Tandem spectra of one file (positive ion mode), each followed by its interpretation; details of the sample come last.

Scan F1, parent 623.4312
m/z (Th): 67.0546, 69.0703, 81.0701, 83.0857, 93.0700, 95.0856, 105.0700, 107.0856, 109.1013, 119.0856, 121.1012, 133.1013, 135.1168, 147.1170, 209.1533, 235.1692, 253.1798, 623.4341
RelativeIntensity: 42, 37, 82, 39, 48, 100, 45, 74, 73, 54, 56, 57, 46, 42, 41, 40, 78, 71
assignment: C5H7+, C5H9+, C6H9+, C6H11+, C7H9+, C7H11+, C8H9+, C8H11+, C8H13+, C9H11+, -, -, C10H15+, C11H15+, C13H21O2+, C15H23O2+, C15H25O3+, C39H59O6+ (precursor)
What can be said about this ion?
Composition C39H59O6+; not identified further. (p = 0.97). RT 329 s.

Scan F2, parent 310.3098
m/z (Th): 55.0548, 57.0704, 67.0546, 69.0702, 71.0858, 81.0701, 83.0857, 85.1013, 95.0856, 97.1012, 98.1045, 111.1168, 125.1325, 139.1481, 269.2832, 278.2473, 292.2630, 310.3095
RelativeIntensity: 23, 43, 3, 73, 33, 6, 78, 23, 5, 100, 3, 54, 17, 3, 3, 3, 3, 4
assignment: C4H7+, C4H9+, -, C5H9+, C5H11+, C6H9+, C6H11+, C6H13+, C7H11+, C7H13+, -, C8H15+, C9H17+, -, -, -, -, C20H40NO+ (precursor)
Which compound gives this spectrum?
Composition C20H40NO+; not identified further. (p = 1.00). RT 332 s.

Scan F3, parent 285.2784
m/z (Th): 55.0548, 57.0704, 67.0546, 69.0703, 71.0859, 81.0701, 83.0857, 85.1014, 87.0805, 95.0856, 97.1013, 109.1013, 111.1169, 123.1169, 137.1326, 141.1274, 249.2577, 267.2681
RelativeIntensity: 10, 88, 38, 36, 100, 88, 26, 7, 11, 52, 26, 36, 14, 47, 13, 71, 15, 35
assignment: C4H7+, C4H9+, C5H7+, C5H9+, C5H11+, C6H9+, C6H11+, C6H13+, C5H11O+, C7H11+, C7H13+, C8H13+, C8H15+, C9H15+, C10H17+, C9H17O+, C18H33+, C18H35O+
What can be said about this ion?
C18H37O2+; most likely C18H36O2 as [M+H]+. No structure assigned. (p = 0.95). RT 334 s.

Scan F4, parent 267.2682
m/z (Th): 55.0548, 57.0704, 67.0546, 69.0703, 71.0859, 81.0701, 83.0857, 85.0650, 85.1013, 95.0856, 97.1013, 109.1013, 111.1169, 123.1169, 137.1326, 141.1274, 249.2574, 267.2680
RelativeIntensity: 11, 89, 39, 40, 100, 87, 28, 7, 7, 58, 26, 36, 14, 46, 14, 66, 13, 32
assignment: C4H7+, C4H9+, C5H7+, C5H9+, C5H11+, C6H9+, C6H11+, C5H9O+, C6H13+, C7H11+, C7H13+, C8H13+, C8H15+, C9H15+, C10H17+, C9H17O+, C18H33+, C18H35O+ (precursor)
What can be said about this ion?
Composition C18H35O+; not identified further. Class: Fatty Acyls. (p = 1.00) Co-elutes with F3, which gives this ion as a fragment: possibly formed in the source. RT 334 s.

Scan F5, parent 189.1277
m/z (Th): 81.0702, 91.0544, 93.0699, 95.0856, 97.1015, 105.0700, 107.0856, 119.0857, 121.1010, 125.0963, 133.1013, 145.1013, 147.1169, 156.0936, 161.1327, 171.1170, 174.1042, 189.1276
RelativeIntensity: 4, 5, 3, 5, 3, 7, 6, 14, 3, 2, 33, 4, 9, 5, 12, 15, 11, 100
assignment: C6H9+, C7H7+, C7H9+, C7H11+, C7H13+, C8H9+, C8H11+, C9H11+, -, C8H13O+, -, C11H13+, C11H15+, C12H12+•, C12H17+, C13H15+, C12H14O+•, C13H17O+ (precursor)
Best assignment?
Composition C13H17O+; not identified further. (p = 1.00). RT 336 s.

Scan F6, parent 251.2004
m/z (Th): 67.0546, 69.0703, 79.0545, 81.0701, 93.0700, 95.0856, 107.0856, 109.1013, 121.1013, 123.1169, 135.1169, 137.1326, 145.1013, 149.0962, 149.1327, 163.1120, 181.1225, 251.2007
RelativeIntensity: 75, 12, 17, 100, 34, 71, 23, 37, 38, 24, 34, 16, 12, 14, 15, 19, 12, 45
assignment: C5H7+, C5H9+, C6H7+, C6H9+, C7H9+, C7H11+, C8H11+, C8H13+, -, C9H15+, C10H15+, C10H17+, -, C10H13O+, C11H17+, C11H15O+, C11H17O2+, C16H27O2+ (precursor)
Best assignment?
Composition C16H27O2+; not identified further. Class: Fatty Acyls. (p = 1.00). RT 338 s.

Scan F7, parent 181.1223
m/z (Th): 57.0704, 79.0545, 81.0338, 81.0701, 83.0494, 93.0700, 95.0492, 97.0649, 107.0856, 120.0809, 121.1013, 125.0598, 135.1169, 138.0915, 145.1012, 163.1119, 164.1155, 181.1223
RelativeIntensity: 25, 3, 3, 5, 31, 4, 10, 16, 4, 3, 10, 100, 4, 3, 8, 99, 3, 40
assignment: C4H9+, -, -, C6H9+, C5H7O+, -, C6H7O+, C6H9O+, C8H11+, -, -, C7H9O2+, C10H15+, -, C11H13+, C11H15O+, -, C11H17O2+ (precursor)
What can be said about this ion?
Composition C11H17O2+; not identified further. (p = 1.00). RT 340 s.

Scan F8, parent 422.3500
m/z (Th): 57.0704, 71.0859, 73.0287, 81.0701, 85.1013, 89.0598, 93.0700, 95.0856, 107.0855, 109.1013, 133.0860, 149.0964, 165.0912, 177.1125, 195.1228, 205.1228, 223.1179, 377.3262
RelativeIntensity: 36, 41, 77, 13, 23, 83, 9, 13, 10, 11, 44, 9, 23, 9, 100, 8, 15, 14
assignment: C4H9+, C5H11+, C3H5O2+, C6H9+, C6H13+, -, C7H9+, C7H11+, C8H11+, C8H13+, -, C10H13O+, C10H13O2+, -, C8H19O5+, C13H17O2+, C9H19O6+, C21H45O5+
Which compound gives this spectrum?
C22H48NO6+; most likely C22H44O6 as [M+NH4]+. No structure assigned. Class: Carboxylic acids and derivatives. (p = 0.90). RT 343 s.
Chance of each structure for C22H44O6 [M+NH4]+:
- CCCCCCCCCCCCCOCCOCCOCCOCCOC=O (in silico): 0.20
- other: 0.80

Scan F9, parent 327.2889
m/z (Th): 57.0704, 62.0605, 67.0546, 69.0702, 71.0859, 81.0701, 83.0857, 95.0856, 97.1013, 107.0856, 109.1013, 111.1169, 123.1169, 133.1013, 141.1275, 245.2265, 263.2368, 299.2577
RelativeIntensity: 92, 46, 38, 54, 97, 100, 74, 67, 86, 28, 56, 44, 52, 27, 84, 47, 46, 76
assignment: C4H9+, -, C5H7+, C5H9+, C5H11+, C6H9+, C6H11+, C7H11+, C7H13+, C8H11+, C8H13+, C8H15+, C9H15+, -, C9H17O+, C18H29+, C18H31O+, C18H35O3+
Best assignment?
C20H39O3+; most likely C20H38O3 as [M+H]+. No structure assigned. (p = 0.96). RT 347 s.
Chance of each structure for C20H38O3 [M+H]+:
- ethyl 10-oxooctadecanoate, CCCCCCCCC(=O)CCCCCCCCC(=O)OCC: 0.24
- other: 0.76

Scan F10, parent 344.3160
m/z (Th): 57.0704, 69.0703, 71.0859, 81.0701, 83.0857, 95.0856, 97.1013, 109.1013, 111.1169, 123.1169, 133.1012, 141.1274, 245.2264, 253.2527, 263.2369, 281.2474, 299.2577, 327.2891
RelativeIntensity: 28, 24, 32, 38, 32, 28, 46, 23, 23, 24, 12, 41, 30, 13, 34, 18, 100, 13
assignment: C4H9+, C5H9+, C5H11+, C6H9+, C6H11+, C7H11+, C7H13+, C8H13+, C8H15+, C9H15+, -, C9H17O+, C18H29+, C17H33O+, C18H31O+, C18H33O2+, C18H35O3+, C20H39O3+
Best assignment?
Composition C20H42NO3+; not identified further. (p = 1.00). RT 347 s.

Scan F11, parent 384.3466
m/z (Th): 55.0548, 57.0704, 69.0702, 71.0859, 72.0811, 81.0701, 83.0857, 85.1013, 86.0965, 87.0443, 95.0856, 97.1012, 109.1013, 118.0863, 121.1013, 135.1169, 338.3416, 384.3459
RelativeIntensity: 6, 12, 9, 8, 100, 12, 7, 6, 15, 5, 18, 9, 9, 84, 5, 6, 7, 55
assignment: C4H7+, C4H9+, C5H9+, C5H11+, C4H10N+, C6H9+, C6H11+, C6H13+, C5H12N+, C4H7O2+, C7H11+, C7H13+, C8H13+, C5H12NO2+, -, C10H15+, C22H44NO+, C23H46NO3+ (precursor)
Best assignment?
C23H46NO3+; most likely C23H45NO3 as [M+H]+. No structure assigned. Class: Carboxylic acids and derivatives. (p = 0.98). RT 353 s.
Chance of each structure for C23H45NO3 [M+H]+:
- 2-(octadecanoylamino)pentanoic acid, CCCCCCCCCCCCCCCCCC(=O)NC(CCC)C(=O)O: 0.07
- N-Stearoyl valine, CCCCCCCCCCCCCCCCCC(=O)NC(C(=O)O)C(C)C: 0.04
- other: 0.89

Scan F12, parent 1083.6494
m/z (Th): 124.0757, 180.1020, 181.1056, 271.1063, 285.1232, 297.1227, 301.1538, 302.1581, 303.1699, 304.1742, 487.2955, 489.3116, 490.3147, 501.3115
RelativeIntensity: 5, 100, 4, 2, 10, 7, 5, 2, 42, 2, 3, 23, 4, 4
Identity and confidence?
Unknown. RT 356 s.

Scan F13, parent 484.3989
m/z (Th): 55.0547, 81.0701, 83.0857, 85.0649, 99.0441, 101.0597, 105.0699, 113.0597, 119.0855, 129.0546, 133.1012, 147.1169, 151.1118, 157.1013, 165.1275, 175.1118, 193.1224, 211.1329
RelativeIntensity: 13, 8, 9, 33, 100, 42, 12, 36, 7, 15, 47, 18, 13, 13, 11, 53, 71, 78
assignment: C4H7+, C6H9+, C6H11+, C5H9O+, C5H7O2+, C5H9O2+, C8H9+, C6H9O2+, C9H11+, C6H9O3+, -, C11H15+, C10H15O+, C12H13+, C11H17O+, C12H15O+, C12H17O2+, C12H19O3+
Best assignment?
C28H54NO5+; most likely C28H50O5 as [M+NH4]+. No structure assigned. (p = 0.96). RT 359 s.

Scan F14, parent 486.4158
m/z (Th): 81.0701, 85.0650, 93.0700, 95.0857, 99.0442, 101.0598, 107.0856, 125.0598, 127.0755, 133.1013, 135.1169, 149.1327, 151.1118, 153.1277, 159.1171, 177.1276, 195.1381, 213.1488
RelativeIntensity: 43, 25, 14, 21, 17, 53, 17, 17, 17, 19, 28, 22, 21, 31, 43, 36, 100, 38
assignment: C6H9+, C5H9O+, C7H9+, C7H11+, C5H7O2+, C5H9O2+, C8H11+, C7H9O2+, C7H11O2+, -, C10H15+, C11H17+, C10H15O+, C10H17O+, C12H15+, C12H17O+, C12H19O2+, C12H21O3+
Best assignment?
C28H56NO5+; most likely C28H52O5 as [M+NH4]+. No structure assigned. (p = 0.93). RT 364 s.

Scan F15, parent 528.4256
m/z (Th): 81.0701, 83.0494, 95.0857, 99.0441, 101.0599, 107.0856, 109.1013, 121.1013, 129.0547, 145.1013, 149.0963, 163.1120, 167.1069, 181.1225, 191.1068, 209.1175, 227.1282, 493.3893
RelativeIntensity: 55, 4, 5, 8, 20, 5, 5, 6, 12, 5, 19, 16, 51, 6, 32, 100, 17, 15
assignment: C6H9+, C5H7O+, C7H11+, C5H7O2+, C5H9O2+, C8H11+, C8H13+, -, C6H9O3+, C11H13+, C10H13O+, C11H15O+, C10H15O2+, C11H17O2+, C12H15O2+, C12H17O3+, C12H19O4+, C30H53O5+
Annotation?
C30H58NO6+; most likely C30H54O6 as [M+NH4]+. No structure assigned. (p = 0.96). RT 365 s.

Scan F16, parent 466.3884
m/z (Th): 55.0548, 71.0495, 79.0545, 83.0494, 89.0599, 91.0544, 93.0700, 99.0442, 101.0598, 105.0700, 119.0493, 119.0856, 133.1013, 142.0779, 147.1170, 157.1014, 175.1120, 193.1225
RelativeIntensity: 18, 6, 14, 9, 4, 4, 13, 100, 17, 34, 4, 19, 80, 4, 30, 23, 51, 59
assignment: C4H7+, C4H7O+, C6H7+, C5H7O+, -, -, C7H9+, C5H7O2+, C5H9O2+, C8H9+, -, C9H11+, -, -, C11H15+, C12H13+, C12H15O+, C12H17O2+
Best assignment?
C28H52NO4+; most likely C28H48O4 as [M+NH4]+. No structure assigned. (p = 0.96). RT 370 s.

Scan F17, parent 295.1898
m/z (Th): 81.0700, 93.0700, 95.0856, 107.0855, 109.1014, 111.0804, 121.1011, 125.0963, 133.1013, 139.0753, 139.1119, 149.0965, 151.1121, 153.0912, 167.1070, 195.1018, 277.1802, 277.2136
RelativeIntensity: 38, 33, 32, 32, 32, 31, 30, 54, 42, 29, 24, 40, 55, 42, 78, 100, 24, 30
assignment: C6H9+, C7H9+, C7H11+, C8H11+, C8H13+, C7H11O+, -, C8H13O+, -, C8H11O2+, C9H15O+, C10H13O+, C10H15O+, C9H13O2+, C10H15O2+, C11H15O3+, C17H25O3+, -
Identity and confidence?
Composition C17H27O4+; not identified further. (p = 0.99). RT 373 s.

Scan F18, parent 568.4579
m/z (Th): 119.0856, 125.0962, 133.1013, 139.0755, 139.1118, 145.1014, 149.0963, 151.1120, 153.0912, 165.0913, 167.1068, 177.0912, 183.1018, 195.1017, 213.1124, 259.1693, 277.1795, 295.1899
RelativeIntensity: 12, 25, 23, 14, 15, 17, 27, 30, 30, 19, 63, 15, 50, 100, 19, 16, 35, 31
assignment: C9H11+, C8H13O+, -, C8H11O2+, C9H15O+, C11H13+, C10H13O+, C10H15O+, C9H13O2+, C10H13O2+, C10H15O2+, C11H13O2+, C10H15O3+, C11H15O3+, C11H17O4+, C17H23O2+, C17H25O3+, C17H27O4+
Which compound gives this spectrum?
C33H62NO6+; most likely C33H58O6 as [M+NH4]+. No structure assigned. (p = 0.98). RT 373 s.

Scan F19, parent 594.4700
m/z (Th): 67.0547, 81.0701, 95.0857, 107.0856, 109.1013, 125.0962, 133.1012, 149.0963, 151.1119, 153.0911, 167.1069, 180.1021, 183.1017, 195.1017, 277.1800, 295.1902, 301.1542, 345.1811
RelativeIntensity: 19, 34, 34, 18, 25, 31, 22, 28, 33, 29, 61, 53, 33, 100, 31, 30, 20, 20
assignment: C5H7+, C6H9+, C7H11+, C8H11+, C8H13+, C8H13O+, -, C10H13O+, C10H15O+, C9H13O2+, C10H15O2+, C10H14NO2+, C10H15O3+, C11H15O3+, C17H25O3+, C17H27O4+, -, -
Identity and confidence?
Composition C35H64NO6+; not identified further. (p = 0.94). RT 373 s.

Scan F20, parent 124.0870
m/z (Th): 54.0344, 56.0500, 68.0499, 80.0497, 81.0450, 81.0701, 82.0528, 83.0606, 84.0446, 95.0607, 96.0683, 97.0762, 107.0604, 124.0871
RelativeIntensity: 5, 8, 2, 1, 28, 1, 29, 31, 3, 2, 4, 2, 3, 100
assignment: C3H4N+, C3H6N+, C4H6N+, -, C4H5N2+, -, -, C4H7N2+, -, C5H7N2+, -, C5H9N2+, C6H7N2+, C6H10N3+ (precursor)
What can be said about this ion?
Composition C6H10N3+; not identified further. (p = 1.00). RT 375 s.

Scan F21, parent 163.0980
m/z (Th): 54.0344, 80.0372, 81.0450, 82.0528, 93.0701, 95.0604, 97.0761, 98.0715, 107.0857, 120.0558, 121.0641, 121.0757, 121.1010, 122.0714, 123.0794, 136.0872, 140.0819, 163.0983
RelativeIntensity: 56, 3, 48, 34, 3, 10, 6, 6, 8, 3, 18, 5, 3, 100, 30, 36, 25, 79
assignment: C3H4N+, -, C4H5N2+, -, -, C5H7N2+, C5H9N2+, C4H8N3+, -, -, C6H7N3+•, C7H9N2+, -, C6H8N3+, C6H9N3+•, C7H10N3+, -, C8H11N4+ (precursor)
Which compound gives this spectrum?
Composition C8H11N4+; not identified further. (p = 1.00). RT 375 s.

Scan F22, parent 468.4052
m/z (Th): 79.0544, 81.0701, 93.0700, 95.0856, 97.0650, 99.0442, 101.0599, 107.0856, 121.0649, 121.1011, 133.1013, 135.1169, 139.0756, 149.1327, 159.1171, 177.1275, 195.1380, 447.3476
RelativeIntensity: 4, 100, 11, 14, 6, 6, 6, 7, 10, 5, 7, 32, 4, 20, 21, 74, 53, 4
assignment: -, C6H9+, C7H9+, C7H11+, C6H9O+, C5H7O2+, C5H9O2+, C8H11+, C8H9O+, -, -, C10H15+, -, C11H17+, C12H15+, C12H17O+, C12H19O2+, -
Identity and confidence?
C28H54NO4+; most likely C28H50O4 as [M+NH4]+. No structure assigned. (p = 0.93). RT 377 s.

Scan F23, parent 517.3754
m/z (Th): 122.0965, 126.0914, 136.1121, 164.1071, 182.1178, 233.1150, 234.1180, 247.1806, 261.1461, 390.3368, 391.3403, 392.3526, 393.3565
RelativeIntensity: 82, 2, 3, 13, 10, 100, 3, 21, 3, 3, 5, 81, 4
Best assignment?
No confident match or formula. RT 377 s.

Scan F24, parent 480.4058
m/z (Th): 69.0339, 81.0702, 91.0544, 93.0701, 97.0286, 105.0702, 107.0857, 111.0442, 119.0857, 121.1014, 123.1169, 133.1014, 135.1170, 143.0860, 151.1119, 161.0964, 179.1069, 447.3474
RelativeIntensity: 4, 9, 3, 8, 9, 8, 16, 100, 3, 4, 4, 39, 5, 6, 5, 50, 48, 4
assignment: C4H5O+, C6H9+, -, C7H9+, C5H5O2+, C8H9+, C8H11+, C6H7O2+, -, -, -, -, C10H15+, C11H11+, C10H15O+, C11H13O+, C11H15O2+, -
Which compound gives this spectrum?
C29H54NO4+; most likely C29H50O4 as [M+NH4]+. No structure assigned. (p = 0.98). RT 381 s.

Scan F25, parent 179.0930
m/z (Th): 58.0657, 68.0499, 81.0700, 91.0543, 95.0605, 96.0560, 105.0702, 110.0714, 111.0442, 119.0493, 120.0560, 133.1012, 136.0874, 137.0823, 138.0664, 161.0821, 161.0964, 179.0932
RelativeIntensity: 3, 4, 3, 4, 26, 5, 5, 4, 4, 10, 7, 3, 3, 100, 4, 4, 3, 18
assignment: -, C4H6N+, -, -, C5H7N2+, C4H6N3+, -, C5H8N3+, -, -, C6H6N3+, -, -, C6H9N4+, C6H8N3O+, C8H9N4+, -, C8H11N4O+ (precursor)
What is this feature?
Composition C8H11N4O+; not identified further. (p = 0.99). RT 381 s.

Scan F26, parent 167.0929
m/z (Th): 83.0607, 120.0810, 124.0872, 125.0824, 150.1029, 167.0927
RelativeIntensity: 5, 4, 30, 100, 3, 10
assignment: C4H7N2+, -, C6H10N3+, C5H9N4+, -, C7H11N4O+ (precursor)
What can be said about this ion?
C7H11N4O+; most likely C7H10N4O as [M+H]+. No structure assigned. Class: Organonitrogen compounds. (p = 0.95). RT 382 s.
Chance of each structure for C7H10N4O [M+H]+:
- CC(=O)Nc1nc(C)nc(C)n1 (in silico): 0.06
- CC(=O)Nc1nnc(C)c(C)n1 (in silico): 0.05
- N-[6-(methylamino)pyrimidin-4-yl]acetamide, CNc1cc(NC(C)=O)ncn1: 0.04
- other: 0.85

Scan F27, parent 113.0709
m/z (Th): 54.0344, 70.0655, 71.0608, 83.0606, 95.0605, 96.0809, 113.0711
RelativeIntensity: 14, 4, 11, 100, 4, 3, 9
assignment: C3H4N+, -, C3H7N2+, C4H7N2+, C5H7N2+, -, C5H9N2O+ (precursor)
Best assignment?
Composition C5H9N2O+; not identified further. (p = 1.00). RT 384 s.
Chance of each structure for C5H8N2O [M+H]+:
- 2H-pyrimidin-1-ylmethanol, OCN1C=CC=NC1: 0.24
- N#CCCN1COC1 (in silico): 0.03
- other: 0.73

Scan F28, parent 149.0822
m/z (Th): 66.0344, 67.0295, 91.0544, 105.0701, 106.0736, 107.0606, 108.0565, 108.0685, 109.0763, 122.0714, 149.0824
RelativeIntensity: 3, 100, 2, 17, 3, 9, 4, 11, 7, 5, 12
assignment: -, C3H3N2+, -, -, -, C6H7N2+, -, C6H8N2+•, C6H9N2+, C6H8N3+, C7H9N4+ (precursor)
Annotation?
Composition C7H9N4+; not identified further. (p = 1.00). RT 384 s.

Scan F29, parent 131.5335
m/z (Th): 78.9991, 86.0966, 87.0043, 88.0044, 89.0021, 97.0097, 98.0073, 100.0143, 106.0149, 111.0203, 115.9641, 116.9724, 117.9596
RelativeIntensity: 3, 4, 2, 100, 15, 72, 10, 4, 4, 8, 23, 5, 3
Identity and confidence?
Unassigned. RT 390 s.

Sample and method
Organism or sample type: Homo sapiens
Mass spectrometer: Q Exactive
Study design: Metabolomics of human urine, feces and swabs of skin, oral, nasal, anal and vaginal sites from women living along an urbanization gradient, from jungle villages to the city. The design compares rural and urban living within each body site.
Method: C18 positive ESI, Q Exactive
Clinical group: healthy
Material: feces
Extract: ethanol-water (9:1)
Title: Amerindians UrbanizationGradient
